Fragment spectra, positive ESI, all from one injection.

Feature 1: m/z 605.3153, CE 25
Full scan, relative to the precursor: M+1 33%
pic 279.1136 intensité 100 C8H25O6P2+ | pic 605.3149 intensité 74 C33H51O6P2+ precursor | pic 335.1759 intensité 39 C12H33O6P2+ | pic 271.2048 intensité 33 | pic 223.0513 intensité 25 C11H12O3P+ | pic 215.1427 intensité 17 C15H19O+ | pic 297.1240 intensité 14 | pic 343.0846 intensité 9
pic 241.0615 intensité 8 | pic 213.1631 intensité 8 | pic 493.1897 intensité 7 | pic 243.1736 intensité 7 | pic 361.0950 intensité 6 | pic 193.0414 intensité 5 | pic 159.0802 intensité 5 C11H11O+ | pic 549.2499 intensité 5
Call: C33H50O6P2, seen as [M+H]+. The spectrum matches Bis (2,4-di-tert-butylphenyl) pentaerythritol diphosphite, CC(C)(C)c1ccc(OP2OCC3(CO2)COP(Oc2ccc(C(C)(C)C)cc2C(C)(C)C)OC3)c(C(C)(C)C)c1 (MSI level 2). Eluted at 8.9 min.

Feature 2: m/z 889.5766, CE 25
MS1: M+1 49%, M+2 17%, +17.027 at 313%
pic 629.5490 intensité 100 C41H73O4+ | pic 95.0858 intensité 8 C7H11+ | pic 81.0703 intensité 6 C6H9+ | pic 93.0702 intensité 5 C7H9+ | pic 341.3041 intensité 5 C21H41O3+ | pic 109.1013 intensité 4 C8H13+
Call: Ion C47H86O13P+, likely [M+H]+ of C47H85O13P; structure open. Confidence 0.98. Eluted at 9.1 min.

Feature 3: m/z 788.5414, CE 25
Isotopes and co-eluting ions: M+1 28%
pic 603.5336 intensité 100 C39H71O4+ | pic 184.0730 intensité 68 C5H15NO4P+ | pic 647.5007 intensité 29 C36H72O7P+ | pic 186.0774 intensité 26 C8H12NO4+ | pic 185.0765 intensité 25 | pic 164.0080 intensité 9 | pic 95.0858 intensité 7 C7H11+ | pic 729.4836 intensité 7
pic 788.5456 intensité 7 C42H79NO10P+ precursor | pic 81.0703 intensité 7 C6H9+ | pic 745.4755 intensité 7 | pic 187.0809 intensité 6 | pic 86.0968 intensité 5 C5H12N+ | pic 120.9661 intensité 5 | pic 109.1013 intensité 5 C8H13+
Call: Ion C42H79NO10P+, likely [M+H]+ of C42H78NO10P; structure open. Confidence 0.93. Eluted at 9.1 min.

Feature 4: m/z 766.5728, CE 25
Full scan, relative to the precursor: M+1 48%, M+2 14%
pic 184.0729 intensité 100 C5H15NO4P+ | pic 625.5179 intensité 18 | pic 339.2883 intensité 8 | pic 766.5718 intensité 5 C44H81NO7P+ precursor | pic 86.0968 intensité 4 C5H12N+
Call: ether phosphatidylcholine; PC O-36:5; C44H80NO7P; [M+H]+. Only the total of carbons and double bonds is known. Eluted at 9.1 min.

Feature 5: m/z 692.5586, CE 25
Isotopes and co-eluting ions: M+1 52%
pic 184.0729 intensité 100 C5H15NO4P+ | pic 692.5579 intensité 5 C38H79NO7P+ precursor
Call: [M+H]+ of PC O-30:0, C38H78NO7P. Confidence 1.00. Eluted at 9.2 min.

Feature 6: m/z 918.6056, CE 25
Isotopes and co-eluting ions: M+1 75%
pic 641.5494 intensité 100 C42H73O4+ | pic 355.3197 intensité 47 C22H43O3+ | pic 95.0858 intensité 6 C7H11+ | pic 203.1792 intensité 6 C15H23+ | pic 81.0703 intensité 5 C6H9+
Call: phosphatidylinositol; PI 39:4; C48H85O13P; [M+NH4]+. Eluted at 9.2 min.

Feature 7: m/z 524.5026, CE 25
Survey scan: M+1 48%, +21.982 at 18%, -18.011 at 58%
pic 250.2522 intensité 100 C17H32N+ | pic 268.2625 intensité 14 | pic 506.4919 intensité 11 C33H64NO2+ | pic 238.2524 intensité 11 C16H32N+ | pic 184.0730 intensité 9 | pic 264.2678 intensité 8 | pic 104.1071 intensité 7 C5H14NO+
Call: Ion C33H66NO3+, likely [M+H]+ of C33H65NO3; structure open. Confidence 0.96. Eluted at 9.2 min.

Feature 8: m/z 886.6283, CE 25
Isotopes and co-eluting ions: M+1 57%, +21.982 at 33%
pic 184.0729 intensité 100 C5H15NO4P+ | pic 886.6302 intensité 5 C52H89NO8P+ precursor | pic 86.0968 intensité 4 C5H12N+
Call: PC 44:8, C52H88NO8P, [M+H]+; phosphatidylcholine by its class-specific fragments. Eluted at 9.3 min.

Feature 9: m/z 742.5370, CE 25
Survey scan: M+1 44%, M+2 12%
pic 601.5181 intensité 100 C39H69O4+ | pic 184.0730 intensité 80 C5H15NO4P+ | pic 81.0703 intensité 7 C6H9+ | pic 95.0858 intensité 6 C7H11+ | pic 265.2516 intensité 5
Call: The ion is C41H77NO8P+. Confidence 1.00. Eluted at 9.3 min.

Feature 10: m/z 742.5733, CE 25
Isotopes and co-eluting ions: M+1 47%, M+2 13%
pic 184.0729 intensité 100 C5H15NO4P+ | pic 601.5185 intensité 10 C39H69O4+ | pic 742.5728 intensité 5 C42H81NO7P+ precursor
Call: [M+H]+ of PC O-34:3, C42H80NO7P (rule-based lipid annotation). Eluted at 9.3 min.

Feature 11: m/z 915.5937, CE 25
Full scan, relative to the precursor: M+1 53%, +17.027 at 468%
pic 655.5650 intensité 100 C43H75O4+ | pic 341.3043 intensité 12 C21H41O3+ | pic 95.0858 intensité 9 C7H11+ | pic 81.0703 intensité 7 C6H9+ | pic 371.2934 intensité 5 | pic 109.1014 intensité 5 C8H13+ | pic 105.0700 intensité 5 C8H9+ | pic 119.0855 intensité 4 C9H11+
Call: Ion C49H88O13P+, likely [M+H]+ of C49H87O13P; structure open. Likely class: Glycerophospholipids. Confidence 0.97. Eluted at 9.4 min.

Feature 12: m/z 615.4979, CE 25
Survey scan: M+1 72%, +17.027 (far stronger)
pic 615.4978 intensité 100 C39H67O5+ precursor | pic 337.2735 intensité 17 C21H37O3+ | pic 261.2206 intensité 15 C18H29O+ | pic 597.4873 intensité 15 C39H65O4+ | pic 95.0858 intensité 11 C7H11+ | pic 81.0703 intensité 10 C6H9+ | pic 335.2559 intensité 10 | pic 523.4507 intensité 7 C36H59O2+
pic 109.1013 intensité 7 C8H13+ | pic 121.1014 intensité 6 C9H13+ | pic 259.2054 intensité 6 C18H27O+ | pic 339.2895 intensité 6 C21H39O3+ | pic 135.1163 intensité 6 C10H15+ | pic 149.1321 intensité 6 C11H17+ | pic 161.1318 intensité 6 C12H17+ | pic 301.2370 intensité 6 C17H33O4+
pic 133.1009 intensité 5 C10H13+ | pic 541.4588 intensité 5 | pic 107.0856 intensité 4 C8H11+ | pic 147.1165 intensité 4 C11H15+ | pic 243.2103 intensité 4 C18H27+ | pic 163.1478 intensité 4 C12H19+
Call: Ion C39H67O5+, likely [M+H]+ of C39H66O5; structure open. Confidence 0.95. Eluted at 9.4 min.

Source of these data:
Organism or sample type: Mus musculus
MS platform: Thermo Q Exactive Plus Orbitrap
Genotype: wild type
Method: positive mode, reversed phase C18
Treatment: 24 h fasting then N-acetylcysteine
Material: liver
Time: 3 h NAC
Run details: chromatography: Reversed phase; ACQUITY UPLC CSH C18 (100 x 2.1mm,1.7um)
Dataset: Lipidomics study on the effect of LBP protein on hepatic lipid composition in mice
